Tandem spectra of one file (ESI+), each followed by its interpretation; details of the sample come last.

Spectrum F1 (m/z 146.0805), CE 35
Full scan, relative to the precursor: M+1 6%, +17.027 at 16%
60.081 8 C3H10N+ (C3H2O3 lost)
87.044 20 C4H7O2+ (C2H5NO lost)
100.022 4
100.076 100 C5H10NO+ (CH2O2 lost)
128.070 7 C6H10NO2+ (H2O lost)
146.081 89 C6H12NO3+ precursor
ID: C6H12NO3+; most likely C6H11NO3 as [M+H]+. No structure assigned. Class: Carboxylic acids and derivatives. tR 368 s.
Possible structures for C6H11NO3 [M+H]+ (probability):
CN1CC(O)CC1C(=O)O: 0.11
O=C(O)C1CCC(O)CN1: 0.03
something else: 0.86

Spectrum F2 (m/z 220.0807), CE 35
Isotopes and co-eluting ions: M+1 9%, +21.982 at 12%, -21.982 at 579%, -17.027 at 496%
67.993 32
126.055 88 C6H8NO2+ (C2H6O4 lost)
138.055 100 C7H8NO2+ (CH6O4 lost)
144.065 91 C6H10NO3+ (C2H4O3 lost)
215.022 35
ID: Ion formula C8H14NO6+; adduct and structure open. Class: Organooxygen compounds. tR 397 s.
Possible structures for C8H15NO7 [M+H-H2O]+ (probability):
CC(=O)NC1C(OO)OC(CO)C(O)C1O: 0.11
CC(=O)NC1C(O)OC(CO)C(O)C1OO (in silico): 0.03
something else: 0.86

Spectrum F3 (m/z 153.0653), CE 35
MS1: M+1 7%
79.054 1 C6H7+ (CH2N2O2 lost)
93.070 1
107.086 1
109.064 1
110.060 2 C6H8NO+ (HNCO lost)
111.081 1
126.055 1 C6H8NO2+ (HCN lost)
135.080 1
136.039 1 C7H6NO2+ (NH3 lost)
153.065 100 C7H9N2O2+ precursor
ID: C7H9N2O2+; most likely C7H8N2O2 as [M+H]+. No structure assigned. tR 200 s.
Possible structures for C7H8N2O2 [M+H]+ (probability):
1,5,6,7-tetrahydrocyclopenta[d]pyrimidine-2,4-dione, O=c1[nH]c2c(c(=O)[nH]1)CCC2: 0.16
N1-Methyl-2-pyridone-5-carboxamide, Cn1cc(C(N)=O)ccc1=O: 0.14
something else: 0.70

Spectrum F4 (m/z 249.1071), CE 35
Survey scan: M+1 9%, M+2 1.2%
116.071 100 C5H10NO2+
132.065 15 C5H10NO3+
160.060 23 C6H10NO4+ (C3H7NO2 lost)
ID: C9H17N2O6+; most likely C9H16N2O6 as [M+H]+. No structure assigned. Class: Carboxylic acids and derivatives. tR 403 s.
Possible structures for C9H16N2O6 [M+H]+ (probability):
2-[2-[bis(carboxymethyl)amino]ethyl-methylamino]acetic acid, CN(CCN(CC(=O)O)CC(=O)O)CC(=O)O: 0.49
CC(NCCN(CC(=O)O)CC(=O)O)C(=O)O (in silico): 0.06
something else: 0.45

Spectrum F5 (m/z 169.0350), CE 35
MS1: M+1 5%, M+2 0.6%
98.035 2 C3H4N3O+ (C2HNO2 lost)
126.030 5 C4H4N3O2+ (HNCO lost)
141.040 22 C4H5N4O2+ (CO lost)
152.009 9
169.035 100 C5H5N4O3+ precursor
ID: Level 2: Uric acid | C5H4N4O3 | [M+H]+ | O=c1[nH]c(=O)c2[nH]c(=O)[nH]c2[nH]1. Class: Organoheterocyclic compounds / Imidazopyrimidines. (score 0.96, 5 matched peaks). tR 403 s.

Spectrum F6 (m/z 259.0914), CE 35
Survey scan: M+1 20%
81.045 13 C4H5N2+
127.050 100 C5H7N2O2+
ID: C10H15N2O6+; most likely C10H14N2O6 as [M+H]+. No structure assigned. tR 400 s.
Possible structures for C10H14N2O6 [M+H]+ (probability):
Imidazoleacetic acid riboside, O=C(O)Cc1cn(C2OC(CO)C(O)C2O)cn1: 0.45
something else: 0.55

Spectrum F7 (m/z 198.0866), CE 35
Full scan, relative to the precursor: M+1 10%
95.061 4 C5H7N2+
110.071 100 C5H8N3+ histidine immonium
152.081 47 C7H10N3O+ (CH2O2 lost)
156.076 60 C6H10N3O2+ (C2H2O lost)
180.077 6 C8H10N3O2+ (H2O lost)
198.087 12 C8H12N3O3+ precursor
ID: C8H11N3O3, seen as [M+H]+. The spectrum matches N-Acetylhistidine, CC(=O)NC(Cc1cnc[nH]1)C(=O)O (MSI level 2). Belongs to Organic acids and derivatives > Carboxylic acids and derivatives. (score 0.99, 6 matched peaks). tR 280 s.

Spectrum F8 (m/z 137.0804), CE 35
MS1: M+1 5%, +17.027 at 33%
71.050 100 C4H7O+ (CH6O3 lost)
83.050 33 C5H7O+ (3 H2O lost)
89.060 10 C4H9O2+ (CH4O2 lost)
101.060 11 C5H9O2+ (2 H2O lost)
119.070 39 C5H11O3+ (H2O lost)
ID: Ion formula C5H13O4+; adduct and structure open. Class: Organooxygen compounds. tR 245 s.

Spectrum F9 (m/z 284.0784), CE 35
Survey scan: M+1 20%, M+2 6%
60.045 6 C2H6NO+
85.029 37 C4H5O2+
97.029 10 C5H5O2+
98.990 5 C4H3OS+
99.044 5 C5H7O2+
100.022 72 C4H6NS+
103.039 14 C4H7O3+
105.001 9 C3H5O2S+
109.028 5 C6H5O2+
118.032 13 C4H8NOS+
122.027 70 C3H8NO2S+
126.022 6 C2H8NO3S+
127.039 13 C6H7O3+
142.032 6 C6H8NOS+
145.049 5 C6H9O4+
146.027 100 C5H8NO2S+
158.027 17 C6H8NO2S+
164.037 26 C5H10NO3S+
166.031 5 C8H8NOS+
170.027 4 C7H8NO2S+
171.010 9 C7H7O3S+
184.042 7 C8H10NO2S+
188.037 16 C7H10NO3S+ (C2H8O4 lost)
200.037 10 C8H10NO3S+ (CH8O4 lost)
202.052 5 C8H12NO3S+ (CH6O4 lost)
212.037 8 C9H10NO3S+ (H8O4 lost)
230.048 7 C9H12NO4S+ (3 H2O lost)
248.058 9 C9H14NO5S+ (2 H2O lost)
ID: C9H18NO7S+; most likely C9H17NO7S as [M+H]+. No structure assigned. tR 436 s.
Possible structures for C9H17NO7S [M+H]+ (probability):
O=C(O)C1CSC(C(O)C(O)C(O)C(O)CO)N1: 0.16
O=C(O)C(CS)NC1OC(CO)C(O)C(O)C1O: 0.04
O=CC(NC(CS)C(=O)O)C(O)C(O)C(O)CO: 0.04
something else: 0.76

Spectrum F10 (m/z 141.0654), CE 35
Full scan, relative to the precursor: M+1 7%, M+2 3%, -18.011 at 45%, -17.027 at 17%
95.061 100 C5H7N2+ (CH2O2 lost)
141.065 35 C6H9N2O2+ precursor
ID: C6H9N2O2+; most likely C6H8N2O2 as [M+H]+. No structure assigned. tR 223 s.
Possible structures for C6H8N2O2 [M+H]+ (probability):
Methylimidazoleacetic acid, Cn1cnc(CC(=O)O)c1: 0.26
something else: 0.74

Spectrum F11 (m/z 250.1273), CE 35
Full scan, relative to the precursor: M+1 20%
85.029 22 C4H5O2+
88.076 100 C4H10NO+
97.029 5 C5H5O2+
114.128 6 C7H16N+
127.039 8 C6H7O3+
130.086 7 C6H12NO2+
136.062 14
145.050 5 C6H9O4+
214.109 5 C10H16NO4+ (2 H2O lost)
232.118 12 C10H18NO5+ (H2O lost)
250.128 20 C10H20NO6+ precursor
ID: C10H20NO6+; most likely C10H19NO6 as [M+H]+. No structure assigned. tR 226 s.
Possible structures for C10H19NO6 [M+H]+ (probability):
2-(hydroxymethyl)-6-morpholin-4-yloxane-3,4,5-triol, OCC1OC(N2CCOCC2)C(O)C(O)C1O: 0.09
N-[3,4,5-trihydroxy-6-(hydroxymethyl)oxan-2-yl]butanamide, CCCC(=O)NC1OC(CO)C(O)C(O)C1O: 0.03
something else: 0.88

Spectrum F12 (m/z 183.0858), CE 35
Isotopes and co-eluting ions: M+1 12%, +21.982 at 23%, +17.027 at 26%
57.034 11 C3H5O+
61.029 14 C2H5O2+
69.034 100 C4H5O+
71.050 9 C4H7O+
73.029 7 C3H5O2+
81.034 9 C5H5O+
83.050 45 C5H7O+
85.029 34 C4H5O2+ (C2H10O4 lost)
87.044 17 C4H7O2+ (C2H8O4 lost)
91.039 6 C3H7O3+ (C3H8O3 lost)
99.044 22 C5H7O2+ (CH8O4 lost)
103.039 13 C4H7O3+ (C2H8O3 lost)
111.044 41 C6H7O2+ (H8O4 lost)
117.055 5 C5H9O3+ (CH6O3 lost)
124.047 5
129.054 36 C6H9O3+ (3 H2O lost)
137.079 12
147.065 9 C6H11O4+ (2 H2O lost)
ID: [M+H]+ of C6H14O6. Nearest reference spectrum Mannitol, OC(C(O)CO)C(O)C(O)CO; the fit is partial, so an isomer is as likely. (Organic oxygen compounds > Organooxygen compounds). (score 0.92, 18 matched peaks). tR 406 s.

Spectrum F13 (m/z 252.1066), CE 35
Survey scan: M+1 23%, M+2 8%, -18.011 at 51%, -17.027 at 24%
69.034 5 C4H5O+
74.061 5 C3H8NO+
85.029 9 C4H5O2+
86.061 17 C4H8NO+
90.055 41 C3H8NO2+
97.029 18 C5H5O2+
102.055 26 C4H8NO2+
104.107 7 C5H14NO+
122.061 5 C7H8NO+
126.055 5 C6H8NO2+
127.039 11 C6H7O3+
132.066 15 C5H10NO3+
143.058 17
145.050 5 C6H9O4+
159.029 4 C6H7O5+ (C3H11NO2 lost)
161.067 8
168.066 13 C8H10NO3+ (CH8O4 lost)
170.081 21 C8H12NO3+ (CH6O4 lost)
173.081 9 C8H13O4+ (CH5NO3 lost)
188.091 46 C8H14NO4+ (CH2O2 + H2O lost)
216.086 100 C9H14NO5+ (2 H2O lost)
217.108 5
234.097 46 C9H16NO6+ (H2O lost)
ID: C9H18NO7+; most likely C9H17NO7 as [M+H]+. No structure assigned. Class: Carboxylic acids and derivatives. tR 424 s.
Possible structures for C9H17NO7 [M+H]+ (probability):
N-(1-Deoxy-1-fructosyl)alanine, CC(NCC1(O)OC(CO)C(O)C1O)C(=O)O: 0.17
N-(1-deoxy-fructopyranos-1-yl)-alanine betaine, CC(NCC1(O)OCC(O)C(O)C1O)C(=O)O: 0.11
CC(NCC(=O)C(O)C(O)C(O)CO)C(=O)O: 0.06
CC(NC(C=O)C(O)C(O)C(O)CO)C(=O)O: 0.04
CC(NC1(CO)OCC(O)C(O)C1O)C(=O)O: 0.04
something else: 0.58

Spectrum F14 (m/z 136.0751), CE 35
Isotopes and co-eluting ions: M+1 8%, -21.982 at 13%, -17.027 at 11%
91.054 74 C7H7+ (CH3NO lost)
119.049 58 C8H7O+ (NH3 lost)
136.075 100 C8H10NO+ precursor
ID: Ion formula C8H10NO+; adduct and structure open. tR 361 s.

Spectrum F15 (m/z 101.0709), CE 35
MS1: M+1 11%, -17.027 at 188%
56.050 7 C3H6N+ (CH3NO lost)
84.045 100 C4H6NO+ (NH3 lost)
ID: Ion formula C4H9N2O+; adduct and structure open. tR 451 s.

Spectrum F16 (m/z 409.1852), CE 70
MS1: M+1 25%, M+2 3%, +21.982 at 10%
115.054 8 C9H7+
117.070 7 C9H9+
118.065 89 C8H8N+
130.065 7 C9H8N+
132.080 17 C9H10N+
142.065 11 C10H8N+
143.073 14 C10H9N+•
144.080 31 C10H10N+
146.060 100 C9H8NO+
159.091 9 C10H11N2+
170.060 13 C11H8NO+
188.070 7 C11H10NO2+
ID: Ion formula C22H25N4O4+; adduct and structure open. tR 302 s.
Possible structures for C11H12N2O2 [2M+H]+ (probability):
Tryptophan, NC(Cc1c[nH]c2ccccc12)C(=O)O: 0.30
something else: 0.70

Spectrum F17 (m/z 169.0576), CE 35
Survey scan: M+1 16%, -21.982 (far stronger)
124.037 8 C4H7NNaO2+ (CH3NO lost)
151.047 100 C5H8N2NaO2+ (H2O lost)
152.031 34 C5H7NNaO3+ (NH3 lost)
169.059 8 C5H10N2NaO3+ precursor
ID: C5H10N2O3, seen as [M+Na]+; assigned to Glutamine, NC(=O)CCC(N)C(=O)O. Class: Carboxylic acids and derivatives. tR 456 s.
Possible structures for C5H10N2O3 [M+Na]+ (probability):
Glutamine, NC(=O)CCC(N)C(=O)O: 0.94
something else: 0.06

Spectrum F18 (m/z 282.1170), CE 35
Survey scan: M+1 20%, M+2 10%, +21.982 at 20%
74.061 29 C3H8NO+
85.029 21 C4H5O2+
86.060 5 C4H8NO+
97.029 12 C5H5O2+
98.060 25 C5H8NO+
102.055 40 C4H8NO2+
103.039 4 C4H7O3+
116.071 30 C5H10NO2+
120.065 100 C4H10NO3+
127.039 9 C6H7O3+
132.065 5 C5H10NO3+
138.055 4 C7H8NO2+
144.065 34 C6H10NO3+
156.065 9 C7H10NO3+
162.076 35 C6H12NO4+
184.060 4 C8H10NO4+ (C2H10O4 lost)
186.076 9 C8H12NO4+ (C2H8O4 lost)
198.076 10 C9H12NO4+ (CH8O4 lost)
200.091 10 C9H14NO4+ (CH6O4 lost)
202.070 9 C8H12NO5+ (C2H8O3 lost)
228.086 5 C10H14NO5+ (3 H2O lost)
246.097 18 C10H16NO6+ (2 H2O lost)
ID: C10H20NO8+; most likely C10H19NO8 as [M+H]+. No structure assigned. tR 415 s.
Possible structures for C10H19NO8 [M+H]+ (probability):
CC(O)C(NC1OC(CO)C(O)C(O)C1O)C(=O)O: 0.17
O-(alpha-mannosyl)-threonine, CC(OC1OC(CO)C(O)C(O)C1O)C(N)C(=O)O: 0.10
CC(O)C(NC1(CO)OC(CO)C(O)C1O)C(=O)O: 0.05
something else: 0.68

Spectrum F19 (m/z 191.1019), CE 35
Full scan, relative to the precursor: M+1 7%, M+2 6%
102.055 37 C4H8NO2+ (C3H7NO2 lost)
116.071 100 C5H10NO2+ (C2H5NO2 lost)
145.097 5 C6H13N2O2+ (CH2O2 lost)
173.092 5 C7H13N2O3+ (H2O lost)
191.102 7 C7H15N2O4+ precursor
ID: C7H15N2O4+; most likely C7H14N2O4 as [M+H]+. No structure assigned. Class: Carboxylic acids and derivatives. tR 380 s.
Possible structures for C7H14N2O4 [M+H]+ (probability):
2-[2-[carboxymethyl(methyl)amino]ethylamino]acetic acid, CN(CCNCC(=O)O)CC(=O)O (in silico): 0.11
CC(NCCNCC(=O)O)C(=O)O (in silico): 0.06
something else: 0.83

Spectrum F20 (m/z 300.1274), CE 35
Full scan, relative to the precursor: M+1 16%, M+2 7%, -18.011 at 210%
74.060 36 C3H8NO+
102.055 31 C4H8NO2+
120.065 100 C4H10NO3+
ID: Ion formula C10H22NO9+; adduct and structure open. Another ion of the same compound would help confirm this. tR 415 s.

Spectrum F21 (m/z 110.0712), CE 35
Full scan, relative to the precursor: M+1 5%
56.050 2 C3H6N+ (C2H2N2 lost)
81.045 2 C4H5N2+ (CH3N lost)
83.061 32 C4H7N2+ (HCN lost)
93.045 27 C5H5N2+ (NH3 lost)
110.071 100 C5H8N3+ precursor
ID: C5H8N3+; most likely C5H7N3 as [M+H]+. No structure assigned. tR 421 s.
Possible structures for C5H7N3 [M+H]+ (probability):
2-(1H-imidazol-5-yl)ethenamine, NC=Cc1cnc[nH]1: 0.07
3,4-diaminopyridine, N=c1cc[nH]cc1N: 0.04
something else: 0.89

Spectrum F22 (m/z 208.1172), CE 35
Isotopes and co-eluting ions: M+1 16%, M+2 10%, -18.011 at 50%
58.066 15 C3H8N+
59.050 11 C3H7O+
61.029 7 C2H5O2+
69.034 8 C4H5O+
73.029 6 C3H5O2+
81.034 6 C5H5O+
85.029 59 C4H5O2+
86.061 6 C4H8NO+
87.045 9 C4H7O2+
88.076 63 C4H10NO+
91.039 9 C3H7O3+
97.029 14 C5H5O2+
103.039 10 C4H7O3+
109.028 9 C6H5O2+ (C2H13NO3 lost)
112.076 9 C6H10NO+ (C2H8O4 lost)
120.081 20
121.084 39
124.076 10 C7H10NO+ (CH8O4 lost)
127.039 20 C6H7O3+ (C2H11NO2 lost)
143.057 6
144.065 22 C6H10NO3+ (C2H8O2 lost)
145.050 12 C6H9O4+ (C2H9NO lost)
145.067 15
154.087 7 C8H12NO2+ (3 H2O lost)
167.090 10
172.096 60 C8H14NO3+ (2 H2O lost)
190.107 100 C8H16NO4+ (H2O lost)
208.117 23 C8H18NO5+ precursor
ID: C8H18NO5+; most likely C8H17NO5 as [M+H]+. No structure assigned. Class: Organooxygen compounds. tR 255 s.
Possible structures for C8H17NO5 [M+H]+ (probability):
2-(ethylamino)-6-(hydroxymethyl)oxane-3,4,5-triol, CCNC1OC(CO)C(O)C(O)C1O: 0.15
3-(ethylamino)-6-(hydroxymethyl)oxane-2,4,5-triol, CCNC1C(O)OC(CO)C(O)C1O: 0.09
2-(ethylamino)-3,4,5,6-tetrahydroxyhexanal, CCNC(C=O)C(O)C(O)C(O)CO: 0.05
something else: 0.71

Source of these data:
Organism: Mus musculus
Acquired on: Thermo Q Exactive Orbitrap
Genotype: Akita diabetic dam
Health: diabetic pregnancy (hyperglycemic)
Material: maternal serum
Treatment: 13C-glucose infusion of dam for 3 hours
Time: embryonic day 15
Dataset: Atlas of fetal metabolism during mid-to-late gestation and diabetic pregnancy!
